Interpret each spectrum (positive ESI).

Spectrum(Spectrum=1, ChargeState="1+", Precursor=242.1861, ions=[(225.1595, 1000, "C12H21N2O2+ (NH3 lost)"), (86.0966, 726, "C5H12N+"), (84.0807, 705, "C5H10N+"), (141.1023, 524, "C7H13N2O+"), (113.1074, 354, "C6H13N2+"), (85.0397, 345, "C3H5N2O+"), (242.1873, 250, "C12H24N3O2+ precursor"), (112.0755, 228, "C6H10NO+"), (52.0350, 189), (126.9679, 176)])
Interpretation: Ion C12H24N3O2+, likely [M+H]+ of C12H23N3O2; structure open. Eluted at 984 s. Collision energy 50.
Ranked candidates for C12H23N3O2 [M+H]+: 3-(4-aminobutyl)-6-(2-methylpropyl)piperazine-2,5-dione, CC(C)CC1NC(=O)C(CCCCN)NC1=O, p=34%; 3-(4-aminobutyl)-6-[(2S)-butan-2-yl]piperazine-2,5-dione, CCC(C)C1NC(=O)C(CCCCN)NC1=O (in silico), p=12%; none of these, p=54%

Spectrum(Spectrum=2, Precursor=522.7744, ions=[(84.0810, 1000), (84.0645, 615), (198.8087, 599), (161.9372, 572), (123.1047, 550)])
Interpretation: No annotation. Eluted at 983 s. Collision energy 50.

Spectrum(Spectrum=3, ChargeState="1+", Precursor=102.0548, ions=[(56.0494, 1000, "C3H6N+ (CH2O2 lost)"), (102.0551, 76, "C4H8NO2+ precursor"), (84.0443, 71, "C4H6NO+ (H2O lost)"), (83.8813, 34)])
Interpretation: The ion is C4H8NO2+. Possibly formed in the source. Eluted at 985 s. Collision energy 50.

Spectrum(Spectrum=4, ChargeState="1+", Precursor=243.1338, ions=[(98.0964, 1000, "C6H12N+"), (84.0808, 577, "C5H10N+"), (98.0602, 448, "C5H8NO+"), (84.0445, 274, "C4H6NO+"), (86.0966, 255, "C5H12N+"), (70.0652, 201, "C4H8N+"), (126.0552, 145, "C6H8NO2+")])
Interpretation: The ion is C11H19N2O4+. Eluted at 984 s. Collision energy 50.

Spectrum(Spectrum=5, ChargeState="1+", Precursor=257.1494, ions=[(98.0963, 1000, "C6H12N+"), (98.0599, 635, "C5H8NO+"), (70.0650, 332, "C4H8N+"), (126.0549, 89, "C6H8NO2+"), (112.0756, 56, "C6H10NO+"), (78.9134, 47), (115.0178, 46), (175.8999, 43)])
Interpretation: Ion C12H21N2O4+, likely [M+H]+ of C12H20N2O4; structure open. Likely class: Carboxylic acids and derivatives. Eluted at 984 s. Collision energy 50.
Ranked candidates for C12H20N2O4 [M+H]+: CCC(C)C(NC(=O)CN1CCCC1=O)C(=O)O, p=10%; CC(C)CC(NC(=O)C1CCCN1C=O)C(=O)O (in silico), p=6%; CCC(C)C(NC(=O)C1CCCN1C=O)C(=O)O (in silico), p=5%; CC(C)CC(NC(=O)CN1CCCC1=O)C(=O)O, p=3%; none of these, p=76%

Spectrum(Spectrum=6, ChargeState="1+", Precursor=104.0527, ions=[(56.0494, 1000, "C3H6N+ (CH4S lost)"), (61.0106, 670, "C2H5S+ (C2H5N lost)"), (58.0650, 271, "C3H8N+ (CH2S lost)")])
Interpretation: Ion C4H10NS+, likely [M+H]+ of C4H9NS; structure open. Eluted at 984 s. Collision energy 50.
Ranked candidates for C4H9NS [M+H]+: CSCCC=N (in silico), p=17%; 1-(methylsulfanylmethyl)aziridine, CSCN1CC1, p=10%; N-(methylsulfanylmethyl)ethenamine, C=CNCSC, p=5%; none of these, p=68%

Spectrum(Spectrum=7, ChargeState="1+", Precursor=270.1810, ions=[(225.1602, 1000, "C12H21N2O2+ (CH3NO lost)"), (112.0759, 947, "C6H10NO+"), (84.0809, 833, "C5H10N+"), (86.0961, 437, "C5H12N+"), (140.1249, 379), (85.0392, 333, "C3H5N2O+")])
Interpretation: The ion is C13H24N3O3+. Likely class: Carboxylic acids and derivatives. Eluted at 984 s. Collision energy 50.

Spectrum(Spectrum=8, ChargeState="1+", Precursor=243.1702, ions=[(98.0963, 1000, "C6H12N+"), (98.0597, 539, "C5H8NO+"), (84.0808, 469, "C5H10N+"), (70.0651, 340, "C4H8N+"), (86.0964, 295, "C5H12N+"), (84.0442, 184, "C4H6NO+"), (197.1284, 148, "C10H17N2O2+ (C2H6O lost)"), (126.0549, 119, "C6H8NO2+"), (87.9143, 105), (140.8316, 98), (179.0012, 95), (103.1111, 93, "C6H15O+"), (178.0621, 89), (64.9395, 88)])
Interpretation: The ion is C12H23N2O3+. Eluted at 983 s. Collision energy 50.

Spectrum(Spectrum=9, ChargeState="1+", Precursor=211.1439, ions=[(70.0651, 1000, "C4H8N+"), (98.0601, 940, "C5H8NO+"), (211.1448, 281, "C11H19N2O2+ precursor"), (111.0555, 238, "C5H7N2O+"), (72.0807, 228, "C4H10N+"), (86.0963, 150, "C5H12N+"), (56.0494, 148, "C3H6N+"), (52.9808, 92), (69.0338, 92, "C4H5O+"), (84.0447, 92, "C4H6NO+"), (111.9417, 91), (59.9582, 86)])
Interpretation: The ion is C11H19N2O2+. Likely class: Carboxylic acids and derivatives. Eluted at 983 s. Collision energy 50.

Spectrum(Spectrum=10, ChargeState="1+", Precursor=304.2996, ions=[(91.0542, 1000, "C7H7+"), (58.0650, 394, "C3H8N+"), (304.2997, 384, "C21H38N+ precursor"), (212.2371, 235, "C14H30N+ (C7H8 lost)"), (66.9443, 23), (54.0559, 22), (144.8408, 22), (259.1404, 21), (159.7968, 21), (82.1086, 21), (64.9046, 21)])
Interpretation: The ion is C21H38N+. Likely class: Benzene and substituted derivatives. Eluted at 984 s. Collision energy 50.

Spectrum(Spectrum=11, ChargeState="1+", Precursor=231.1702, ions=[(72.0807, 1000, "C4H10N+"), (86.0964, 868, "C5H12N+"), (55.0541, 155, "C4H7+"), (69.0701, 72), (70.0652, 57, "C4H8N+"), (132.1022, 46, "C6H14NO2+ (C5H9NO lost)")])
Interpretation: [M+H]+ of ValylIsoleucine (C11H22N2O3); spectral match. CCC(C)C(NC(=O)C(N)C(C)C)C(=O)O No standard was run, so an isomer is possible. Eluted at 985 s. Collision energy 50.

Spectrum(Spectrum=12, ChargeState="1+", Precursor=235.1188, ions=[(110.0712, 1000, "C5H8N3+"), (235.1192, 854, "C11H15N4O2+ precursor"), (70.0652, 502, "C4H8N+"), (207.1243, 226, "C10H15N4O+ (CO lost)"), (82.0522, 203), (174.1844, 139)])
Interpretation: The ion is C11H15N4O2+. Eluted at 984 s. Collision energy 50.

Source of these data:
Instrument: Thermo Orbitrap Exploris 240
Run type: blank
This injection: material: Bacterial cells
Study: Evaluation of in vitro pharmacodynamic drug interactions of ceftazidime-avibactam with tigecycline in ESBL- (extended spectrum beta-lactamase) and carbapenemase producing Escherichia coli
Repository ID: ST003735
